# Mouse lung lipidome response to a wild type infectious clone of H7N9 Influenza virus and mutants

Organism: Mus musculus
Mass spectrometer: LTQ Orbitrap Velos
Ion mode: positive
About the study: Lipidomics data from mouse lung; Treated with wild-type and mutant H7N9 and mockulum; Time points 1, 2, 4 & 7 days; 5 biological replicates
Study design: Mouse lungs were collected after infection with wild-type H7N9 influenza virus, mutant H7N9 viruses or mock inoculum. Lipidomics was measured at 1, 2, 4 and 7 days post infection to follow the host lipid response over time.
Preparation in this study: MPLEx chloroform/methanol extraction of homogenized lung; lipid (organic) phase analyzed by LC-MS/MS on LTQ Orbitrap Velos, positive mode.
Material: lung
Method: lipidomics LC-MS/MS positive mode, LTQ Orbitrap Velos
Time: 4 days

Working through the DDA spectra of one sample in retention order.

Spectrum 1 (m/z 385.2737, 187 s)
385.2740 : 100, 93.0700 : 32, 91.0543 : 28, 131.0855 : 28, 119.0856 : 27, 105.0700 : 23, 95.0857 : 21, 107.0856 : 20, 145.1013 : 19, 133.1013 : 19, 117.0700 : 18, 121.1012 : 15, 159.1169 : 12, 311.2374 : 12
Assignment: The ion is C25H37O3+.
Annotated peaks: m/z 385.2740 C25H37O3+ precursor | m/z 311.2374 C22H31O+ (C3H6O2 lost) | m/z 159.1169 C12H15+ | m/z 145.1013 C11H13+ | m/z 133.1013 C10H13+ | m/z 131.0855 C10H11+ | m/z 121.1012 C9H13+ | m/z 119.0856 C9H11+ | m/z 117.0700 C9H9+ | m/z 107.0856 C8H11+ | m/z 105.0700 C8H9+ | m/z 95.0857 C7H11+ | m/z 93.0700 C7H9+ | m/z 91.0543 C7H7+

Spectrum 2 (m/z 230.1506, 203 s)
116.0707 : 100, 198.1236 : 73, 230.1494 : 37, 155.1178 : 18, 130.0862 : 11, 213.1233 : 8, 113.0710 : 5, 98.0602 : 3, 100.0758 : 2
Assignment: The ion is C10H20N3O3+.
Annotated peaks: m/z 230.1494 C10H20N3O3+ precursor | m/z 213.1233 C10H17N2O3+ (NH3 lost) | m/z 198.1236 C9H16N3O2+ (CH4O lost) | m/z 155.1178 C8H15N2O+ (C2H5NO2 lost) | m/z 130.0862 C6H12NO2+ | m/z 116.0707 C5H10NO2+ | m/z 113.0710 C5H9N2O+

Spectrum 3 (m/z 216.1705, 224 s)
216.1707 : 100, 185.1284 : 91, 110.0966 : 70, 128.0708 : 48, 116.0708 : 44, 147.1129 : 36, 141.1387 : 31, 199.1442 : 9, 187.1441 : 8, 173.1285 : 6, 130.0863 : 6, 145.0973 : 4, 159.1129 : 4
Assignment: Likely formula C10H21N3O2 ([M+H]+, ion C10H22N3O2+). Class: Carboxylic acids and derivatives.
Annotated peaks: m/z 216.1707 C10H22N3O2+ precursor | m/z 199.1442 C10H19N2O2+ (NH3 lost) | m/z 187.1441 C9H19N2O2+ (CH3N lost) | m/z 185.1284 C9H17N2O2+ (CH5N lost) | m/z 173.1285 C8H17N2O2+ (C2H5N lost) | m/z 159.1129 C7H15N2O2+ (C3H7N lost) | m/z 147.1129 C6H15N2O2+ (C4H7N lost) | m/z 145.0973 C6H13N2O2+ (C4H9N lost) | m/z 141.1387 C8H17N2+ (C2H5NO2 lost) | m/z 130.0863 C6H12NO2+ (C4H10N2 lost) | m/z 128.0708 C6H10NO2+ (C4H12N2 lost) | m/z 116.0708 C5H10NO2+ | m/z 110.0966 C7H12N+

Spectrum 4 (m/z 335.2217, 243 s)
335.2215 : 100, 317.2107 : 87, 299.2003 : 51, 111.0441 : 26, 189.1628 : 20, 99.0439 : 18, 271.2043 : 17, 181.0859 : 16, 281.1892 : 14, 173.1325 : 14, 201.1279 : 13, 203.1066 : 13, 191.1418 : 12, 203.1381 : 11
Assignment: The ion is C20H31O4+.
Annotated peaks: m/z 335.2215 C20H31O4+ precursor | m/z 317.2107 C20H29O3+ (H2O lost) | m/z 299.2003 C20H27O2+ (2 H2O lost) | m/z 281.1892 C20H25O+ (3 H2O lost) | m/z 203.1066 C13H15O2+ | m/z 201.1279 C14H17O+ | m/z 181.0859 C10H13O3+ | m/z 173.1325 C13H17+ | m/z 111.0441 C6H7O2+ | m/z 99.0439 C5H7O2+

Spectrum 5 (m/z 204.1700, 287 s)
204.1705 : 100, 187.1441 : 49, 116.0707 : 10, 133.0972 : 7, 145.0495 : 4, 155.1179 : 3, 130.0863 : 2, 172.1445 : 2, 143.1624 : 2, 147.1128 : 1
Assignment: The ion is C9H22N3O2+.
Possible structures for C9H21N3O2 [M+H]+ (probability): methyl N-[3-(4-aminobutylamino)propyl]carbamate, COC(=O)NCCCNCCCCN 10% | NCCCNCCCCNC(=O)CO (in silico) 3% | methyl N-[4-(3-aminopropylamino)butyl]carbamate, COC(=O)NCCCCNCCCN (in silico) 3% | not listed 84%
Annotated peaks: m/z 204.1705 C9H22N3O2+ precursor | m/z 187.1441 C9H19N2O2+ (NH3 lost) | m/z 172.1445 C8H18N3O+ (CH4O lost) | m/z 155.1179 C8H15N2O+ (CH7NO lost) | m/z 133.0972 C5H13N2O2+ (C4H9N lost) | m/z 130.0863 C6H12NO2+ (C3H10N2 lost) | m/z 116.0707 C5H10NO2+ (C4H12N2 lost)

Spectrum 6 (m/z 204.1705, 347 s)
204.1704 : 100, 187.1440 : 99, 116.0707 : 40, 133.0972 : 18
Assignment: The ion is C9H22N3O2+.
Possible structures for C9H21N3O2 [M+H]+ (probability): methyl N-[3-(4-aminobutylamino)propyl]carbamate, COC(=O)NCCCNCCCCN 10% | NCCCNCCCCNC(=O)CO (in silico) 3% | methyl N-[4-(3-aminopropylamino)butyl]carbamate, COC(=O)NCCCCNCCCN (in silico) 3% | not listed 84%
Annotated peaks: m/z 204.1704 C9H22N3O2+ precursor | m/z 187.1440 C9H19N2O2+ (NH3 lost) | m/z 133.0972 C5H13N2O2+ (C4H9N lost) | m/z 116.0707 C5H10NO2+ (C4H12N2 lost)

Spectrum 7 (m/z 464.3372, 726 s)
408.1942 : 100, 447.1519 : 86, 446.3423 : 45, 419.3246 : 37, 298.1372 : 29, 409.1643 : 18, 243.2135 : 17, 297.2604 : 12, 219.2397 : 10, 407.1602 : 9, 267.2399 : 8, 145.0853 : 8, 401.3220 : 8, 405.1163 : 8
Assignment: Not annotated.

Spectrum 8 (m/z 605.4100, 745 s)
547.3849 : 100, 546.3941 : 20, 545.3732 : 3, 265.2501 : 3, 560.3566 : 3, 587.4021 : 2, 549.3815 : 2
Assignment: No annotation.

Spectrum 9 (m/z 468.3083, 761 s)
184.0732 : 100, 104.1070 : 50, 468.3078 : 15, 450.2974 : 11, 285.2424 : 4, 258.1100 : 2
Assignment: lysophosphatidylcholine; LPC 14:0; C22H46NO7P; [M+H]+. The spectrum gives chain length, not branching or attachment site.
Annotated peaks: m/z 468.3078 C22H47NO7P+ precursor | m/z 450.2974 C22H45NO6P+ (H2O lost) | m/z 285.2424 C17H33O3+ | m/z 184.0732 C5H15NO4P+ | m/z 104.1070 C5H14NO+

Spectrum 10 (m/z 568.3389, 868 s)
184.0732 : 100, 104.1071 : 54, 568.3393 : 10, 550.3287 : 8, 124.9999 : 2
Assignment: Lipid: LPC 22:6 (C30H50NO7P, [M+H]+). Double-bond position and branching are not determined.
Annotated peaks: m/z 568.3393 C30H51NO7P+ precursor | m/z 550.3287 C30H49NO6P+ (H2O lost) | m/z 184.0732 C5H15NO4P+ | m/z 104.1071 C5H14NO+

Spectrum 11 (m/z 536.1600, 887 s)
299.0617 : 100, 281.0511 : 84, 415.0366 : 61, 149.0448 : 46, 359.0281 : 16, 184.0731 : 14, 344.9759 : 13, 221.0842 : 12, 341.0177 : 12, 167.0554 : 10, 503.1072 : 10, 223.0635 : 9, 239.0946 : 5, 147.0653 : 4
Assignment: Unassigned.

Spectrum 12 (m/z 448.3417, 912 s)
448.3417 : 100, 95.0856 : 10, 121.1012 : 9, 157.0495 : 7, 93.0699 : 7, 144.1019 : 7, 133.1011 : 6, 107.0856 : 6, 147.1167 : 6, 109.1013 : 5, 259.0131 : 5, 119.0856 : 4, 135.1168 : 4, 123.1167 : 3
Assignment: The ion is C27H46NO4+.
Annotated peaks: m/z 448.3417 C27H46NO4+ precursor | m/z 157.0495 C7H9O4+ | m/z 147.1167 C11H15+ | m/z 144.1019 C7H14NO2+ | m/z 135.1168 C10H15+ | m/z 133.1011 C10H13+ | m/z 123.1167 C9H15+ | m/z 121.1012 C9H13+ | m/z 119.0856 C9H11+ | m/z 109.1013 C8H13+ | m/z 107.0856 C8H11+ | m/z 95.0856 C7H11+ | m/z 93.0699 C7H9+

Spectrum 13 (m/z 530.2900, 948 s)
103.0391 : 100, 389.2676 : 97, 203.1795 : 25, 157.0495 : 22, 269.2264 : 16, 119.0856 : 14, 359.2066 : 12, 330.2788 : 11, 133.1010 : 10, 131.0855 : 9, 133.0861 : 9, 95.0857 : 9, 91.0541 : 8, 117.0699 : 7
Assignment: Likely formula C26H44NO8P ([M+H]+, ion C26H45NO8P+). Class: Glycerophospholipids.
Possible structures for C26H44NO8P [M+H]+ (probability): CCCCCC=CCC=CCC=CCC=CCCCC(=O)OCC(COP(=O)(O)OCCN)OC=O (in silico) 7% | CCCCCC=CCC=CCC=CCC=CCCCC(=O)OC(COC=O)COP(=O)(O)OCCN (in silico) 6% | not listed 87%
Annotated peaks: m/z 389.2676 C24H37O4+ | m/z 330.2788 C22H36NO+ | m/z 269.2264 C20H29+ | m/z 203.1795 C15H23+ | m/z 157.0495 C7H9O4+ | m/z 133.1010 C10H13+ | m/z 133.0861 C6H13O3+ | m/z 131.0855 C10H11+ | m/z 119.0856 C9H11+ | m/z 117.0699 C9H9+ | m/z 103.0391 C4H7O3+ | m/z 95.0857 C7H11+ | m/z 91.0541 C7H7+

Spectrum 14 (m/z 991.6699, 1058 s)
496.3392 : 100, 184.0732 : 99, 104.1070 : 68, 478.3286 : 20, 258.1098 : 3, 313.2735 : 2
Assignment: The ion is C48H101N2O14P2+. Class: Glycerophospholipids.
Annotated peaks: m/z 496.3392 C24H51NO7P+ | m/z 478.3286 C24H49NO6P+ | m/z 184.0732 C5H15NO4P+ | m/z 104.1070 C5H14NO+

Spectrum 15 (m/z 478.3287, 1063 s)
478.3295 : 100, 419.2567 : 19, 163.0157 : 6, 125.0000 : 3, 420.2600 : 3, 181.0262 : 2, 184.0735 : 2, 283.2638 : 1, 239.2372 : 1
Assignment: The ion is C24H49NO6P+. Class: Glycerophospholipids.
Annotated peaks: m/z 478.3295 C24H49NO6P+ precursor | m/z 419.2567 C21H40O6P+ (C3H9N lost) | m/z 283.2638 C18H35O2+ | m/z 239.2372 C16H31O+ | m/z 184.0735 C5H15NO4P+ | m/z 181.0262 C5H10O5P+ | m/z 163.0157 C5H8O4P+ | m/z 125.0000 C2H6O4P+

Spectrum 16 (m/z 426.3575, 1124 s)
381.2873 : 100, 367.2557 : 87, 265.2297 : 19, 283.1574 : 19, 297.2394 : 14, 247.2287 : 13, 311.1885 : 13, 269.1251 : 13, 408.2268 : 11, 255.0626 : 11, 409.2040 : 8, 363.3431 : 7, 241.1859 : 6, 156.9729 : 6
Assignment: Unknown.

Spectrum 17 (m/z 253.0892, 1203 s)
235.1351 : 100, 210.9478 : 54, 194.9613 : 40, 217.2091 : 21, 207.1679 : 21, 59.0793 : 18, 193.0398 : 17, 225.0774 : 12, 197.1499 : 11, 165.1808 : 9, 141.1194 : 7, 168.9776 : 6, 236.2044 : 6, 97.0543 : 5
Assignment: Unknown.

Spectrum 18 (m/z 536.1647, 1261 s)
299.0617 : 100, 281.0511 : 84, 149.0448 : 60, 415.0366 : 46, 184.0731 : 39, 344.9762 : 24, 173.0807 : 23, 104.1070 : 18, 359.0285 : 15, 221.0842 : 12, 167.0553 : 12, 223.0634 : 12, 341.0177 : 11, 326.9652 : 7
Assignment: Unassigned.

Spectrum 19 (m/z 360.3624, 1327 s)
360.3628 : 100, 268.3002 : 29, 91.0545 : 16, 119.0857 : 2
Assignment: [M]+ of C25H46N: Cetalkonium, CCCCCCCCCCCCCCCC[N+](C)(C)Cc1ccccc1, or an isomer much like it. Class: Benzene and substituted derivatives.
Possible structures for C25H46N [M]+ (probability): Cetalkonium, CCCCCCCCCCCCCCCC[N+](C)(C)Cc1ccccc1 48% | not listed 52%
Annotated peaks: m/z 360.3628 C25H46N+ precursor | m/z 268.3002 C18H38N+ (C7H8 lost) | m/z 119.0857 C9H11+ | m/z 91.0545 C7H7+

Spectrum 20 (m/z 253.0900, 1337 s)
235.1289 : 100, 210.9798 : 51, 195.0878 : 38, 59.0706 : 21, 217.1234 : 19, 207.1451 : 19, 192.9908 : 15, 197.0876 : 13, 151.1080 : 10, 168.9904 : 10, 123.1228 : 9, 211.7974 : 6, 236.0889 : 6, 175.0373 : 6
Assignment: No confident match or formula.

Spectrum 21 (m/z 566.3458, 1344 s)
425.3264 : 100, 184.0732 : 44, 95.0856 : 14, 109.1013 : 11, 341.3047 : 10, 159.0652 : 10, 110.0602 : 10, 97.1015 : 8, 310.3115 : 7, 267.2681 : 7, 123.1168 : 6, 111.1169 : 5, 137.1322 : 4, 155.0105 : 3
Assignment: The ion is C27H53NO9P+. Class: Glycerophospholipids.
Annotated peaks: m/z 425.3264 C25H45O5+ | m/z 341.3047 C21H41O3+ | m/z 310.3115 C20H40NO+ | m/z 267.2681 C18H35O+ | m/z 184.0732 C5H15NO4P+ | m/z 159.0652 C7H11O4+ | m/z 137.1322 C10H17+ | m/z 123.1168 C9H15+ | m/z 111.1169 C8H15+ | m/z 110.0602 C6H8NO+ | m/z 109.1013 C8H13+ | m/z 97.1015 C7H13+ | m/z 95.0856 C7H11+

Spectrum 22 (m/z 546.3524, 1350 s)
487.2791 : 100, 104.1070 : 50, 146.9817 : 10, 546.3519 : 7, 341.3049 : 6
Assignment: Lipid LPC 18:0 (C26H54NO7P, [M+Na]+), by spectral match. The spectrum gives chain length, not branching or attachment site.
Annotated peaks: m/z 546.3519 C26H54NNaO7P+ precursor | m/z 487.2791 C23H45NaO7P+ (C3H9N lost) | m/z 341.3049 C21H41O3+ | m/z 146.9817 C2H5NaO4P+ | m/z 104.1070 C5H14NO+

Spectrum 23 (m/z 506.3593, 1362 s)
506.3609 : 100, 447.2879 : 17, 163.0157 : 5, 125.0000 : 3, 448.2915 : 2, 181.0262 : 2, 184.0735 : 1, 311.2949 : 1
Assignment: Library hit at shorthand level: LPC O-18:2 | C26H52NO6P | [M+H]+.
Annotated peaks: m/z 506.3609 C26H53NO6P+ precursor | m/z 447.2879 C23H44O6P+ (C3H9N lost) | m/z 184.0735 C5H15NO4P+ | m/z 181.0262 C5H10O5P+ | m/z 163.0157 C5H8O4P+ | m/z 125.0000 C2H6O4P+

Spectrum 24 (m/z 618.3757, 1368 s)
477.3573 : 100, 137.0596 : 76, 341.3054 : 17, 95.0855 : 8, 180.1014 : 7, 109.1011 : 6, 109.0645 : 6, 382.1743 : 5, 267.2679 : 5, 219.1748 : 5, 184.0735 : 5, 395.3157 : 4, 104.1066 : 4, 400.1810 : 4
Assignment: The ion is C31H57NO9P+. Class: Glycerophospholipids.
Annotated peaks: m/z 477.3573 C29H49O5+ | m/z 395.3157 C24H43O4+ | m/z 341.3054 C21H41O3+ | m/z 267.2679 C18H35O+ | m/z 219.1748 C15H23O+ | m/z 184.0735 C5H15NO4P+ | m/z 180.1014 C10H14NO2+ | m/z 137.0596 C8H9O2+ | m/z 109.1011 C8H13+ | m/z 109.0645 C7H9O+ | m/z 95.0855 C7H11+

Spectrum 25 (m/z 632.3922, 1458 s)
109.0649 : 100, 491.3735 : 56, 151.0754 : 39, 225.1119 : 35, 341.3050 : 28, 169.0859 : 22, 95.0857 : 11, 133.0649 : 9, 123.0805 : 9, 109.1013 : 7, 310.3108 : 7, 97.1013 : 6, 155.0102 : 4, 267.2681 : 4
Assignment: The ion is C32H59NO9P+. Class: Glycerophospholipids.
Annotated peaks: m/z 491.3735 C30H51O5+ | m/z 341.3050 C21H41O3+ | m/z 310.3108 C20H40NO+ | m/z 267.2681 C18H35O+ | m/z 225.1119 C12H17O4+ | m/z 169.0859 C9H13O3+ | m/z 155.0102 C3H8O5P+ | m/z 151.0754 C9H11O2+ | m/z 133.0649 C9H9O+ | m/z 123.0805 C8H11O+ | m/z 109.1013 C8H13+ | m/z 109.0649 C7H9O+ | m/z 97.1013 C7H13+ | m/z 95.0857 C7H11+

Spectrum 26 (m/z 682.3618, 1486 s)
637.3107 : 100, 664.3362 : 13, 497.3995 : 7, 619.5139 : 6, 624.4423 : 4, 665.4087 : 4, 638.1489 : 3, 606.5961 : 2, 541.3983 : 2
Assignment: Unknown.

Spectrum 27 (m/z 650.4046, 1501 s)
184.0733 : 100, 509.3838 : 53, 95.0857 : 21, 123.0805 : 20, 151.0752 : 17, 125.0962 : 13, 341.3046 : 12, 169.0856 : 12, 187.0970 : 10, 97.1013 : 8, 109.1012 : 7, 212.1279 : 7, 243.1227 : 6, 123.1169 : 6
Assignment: The ion is C32H61NO10P+. Class: Glycerophospholipids.
Annotated peaks: m/z 509.3838 C30H53O6+ | m/z 341.3046 C21H41O3+ | m/z 243.1227 C12H19O5+ | m/z 212.1279 C11H18NO3+ | m/z 187.0970 C9H15O4+ | m/z 184.0733 C5H15NO4P+ | m/z 169.0856 C9H13O3+ | m/z 151.0752 C9H11O2+ | m/z 125.0962 C8H13O+ | m/z 123.1169 C9H15+ | m/z 123.0805 C8H11O+ | m/z 109.1012 C8H13+ | m/z 97.1013 C7H13+ | m/z 95.0857 C7H11+

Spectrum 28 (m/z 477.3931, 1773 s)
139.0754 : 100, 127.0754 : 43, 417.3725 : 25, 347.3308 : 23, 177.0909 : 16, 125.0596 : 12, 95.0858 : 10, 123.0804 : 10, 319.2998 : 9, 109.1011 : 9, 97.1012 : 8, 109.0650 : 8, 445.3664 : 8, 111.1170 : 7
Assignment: The ion is C30H53O4+.
Annotated peaks: m/z 445.3664 C29H49O3+ (CH4O lost) | m/z 417.3725 C28H49O2+ (C2H4O2 lost) | m/z 347.3308 C24H43O+ | m/z 319.2998 C22H39O+ | m/z 177.0909 C11H13O2+ | m/z 139.0754 C8H11O2+ | m/z 127.0754 C7H11O2+ | m/z 125.0596 C7H9O2+ | m/z 123.0804 C8H11O+ | m/z 111.1170 C8H15+ | m/z 109.1011 C8H13+ | m/z 109.0650 C7H9O+ | m/z 97.1012 C7H13+ | m/z 95.0858 C7H11+

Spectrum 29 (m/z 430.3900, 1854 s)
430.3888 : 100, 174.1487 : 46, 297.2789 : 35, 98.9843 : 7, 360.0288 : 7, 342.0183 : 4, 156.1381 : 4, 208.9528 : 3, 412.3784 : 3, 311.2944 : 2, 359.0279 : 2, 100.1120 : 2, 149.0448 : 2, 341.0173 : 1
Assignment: Likely formula C25H51NO4 ([M+H]+, ion C25H52NO4+). Class: Fatty Acyls.
Possible structures for C25H51NO4 [M+H]+ (probability): CCCCCCCCCCCCCCCC(=O)OC(C)CN(CC(C)O)CC(C)O (in silico) 17% | not listed 83%
Annotated peaks: m/z 430.3888 C25H52NO4+ precursor | m/z 412.3784 C25H50NO3+ (H2O lost) | m/z 311.2944 C20H39O2+ | m/z 297.2789 C19H37O2+ | m/z 174.1487 C9H20NO2+ | m/z 156.1381 C9H18NO+ | m/z 100.1120 C6H14N+

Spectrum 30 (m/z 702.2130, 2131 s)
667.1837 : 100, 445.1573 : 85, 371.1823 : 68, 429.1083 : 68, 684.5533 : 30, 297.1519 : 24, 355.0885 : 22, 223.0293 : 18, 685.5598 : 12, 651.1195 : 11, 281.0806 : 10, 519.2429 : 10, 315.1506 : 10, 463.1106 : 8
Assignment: Formula only (level 4): C30H34F3N3O13, [M+H]+.
Annotated peaks: m/z 463.1106 C22H18F3N2O6+ | m/z 297.1519 C13H23F2O5+ | m/z 281.0806 C17H13O4+

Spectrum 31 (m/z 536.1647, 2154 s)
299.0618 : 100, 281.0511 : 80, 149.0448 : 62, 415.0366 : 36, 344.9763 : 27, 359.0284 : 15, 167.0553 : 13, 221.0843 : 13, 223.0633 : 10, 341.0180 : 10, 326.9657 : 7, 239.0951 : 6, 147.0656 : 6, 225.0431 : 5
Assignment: No annotation.

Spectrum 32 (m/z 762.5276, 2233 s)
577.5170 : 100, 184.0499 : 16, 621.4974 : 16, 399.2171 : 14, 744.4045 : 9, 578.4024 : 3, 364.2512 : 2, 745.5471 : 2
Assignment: PS 34:1, C40H76NO10P, [M+H]+; phosphatidylserine by its class-specific fragments. Sum composition; the individual chains are not resolved.
Annotated peaks: m/z 621.4974 C37H67NO6+• | m/z 577.5170 C37H69O4+ | m/z 399.2171 C24H31O5+

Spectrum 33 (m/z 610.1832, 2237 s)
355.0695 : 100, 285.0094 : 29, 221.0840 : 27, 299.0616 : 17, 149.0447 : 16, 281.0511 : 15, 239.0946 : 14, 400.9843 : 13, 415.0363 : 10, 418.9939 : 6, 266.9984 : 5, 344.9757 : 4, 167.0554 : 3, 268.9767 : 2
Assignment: Unknown.
